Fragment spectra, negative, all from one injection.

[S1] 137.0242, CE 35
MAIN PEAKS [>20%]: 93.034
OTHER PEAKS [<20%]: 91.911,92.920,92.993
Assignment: Likely formula C7H6O3 ([M-H]-, ion C7H5O3-).
Assigned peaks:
  93.034 C6H5O- loss of CO2

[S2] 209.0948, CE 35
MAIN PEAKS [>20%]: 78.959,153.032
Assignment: Likely formula C8H19O4P ([M-H]-, ion C8H18O4P-). Class: Organic phosphoric acids and derivatives.
Ranked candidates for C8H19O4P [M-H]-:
  0.13 Di-n-butyl phosphate, CCCCOP(=O)(O)OCCCC
  0.87 other
Assigned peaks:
  78.959 O3P-
  153.032 C4H10O4P- loss of C4H8

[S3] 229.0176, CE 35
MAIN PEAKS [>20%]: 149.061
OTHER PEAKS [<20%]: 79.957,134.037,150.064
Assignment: Likely formula C9H10O5S ([M-H]-, ion C9H9O5S-). Class: Organic sulfuric acids and derivatives.
Ranked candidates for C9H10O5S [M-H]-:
  0.15 [2-hydroxy-5-(prop-2-en-1-yl)phenyl]oxidanesulfonic acid, C=CCc1ccc(O)c(OS(=O)(=O)O)c1
  0.07 4-allylpyrocatechol sulfate, C=CCc1ccc(OS(=O)(=O)O)c(O)c1
  0.78 other
Assigned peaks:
  149.061 C9H9O2- loss of SO3

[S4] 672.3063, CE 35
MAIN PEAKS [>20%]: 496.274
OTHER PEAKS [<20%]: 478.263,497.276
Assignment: Likely formula C32H51NO12S ([M-H]-, ion C32H50NO12S-). Class: Steroids and steroid derivatives.
Ranked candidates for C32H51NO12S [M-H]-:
  0.16 CC(CCC(=O)NCCS(=O)(=O)O)C1CCC2C3C(=O)CC4CC(OC5OC(C(=O)O)C(O)C(O)C5O)CCC4(C)C3CCC12C (in silico)
  0.84 other
Assigned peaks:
  478.263 C26H40NO5S-
  496.274 C26H42NO6S-

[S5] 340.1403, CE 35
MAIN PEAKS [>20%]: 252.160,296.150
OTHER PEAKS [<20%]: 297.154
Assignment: Ion formula C16H22NO7-; adduct and structure open.
Assigned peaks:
  252.160 C14H22NO3- loss of C2O4
  296.150 C15H22NO5- loss of CO2
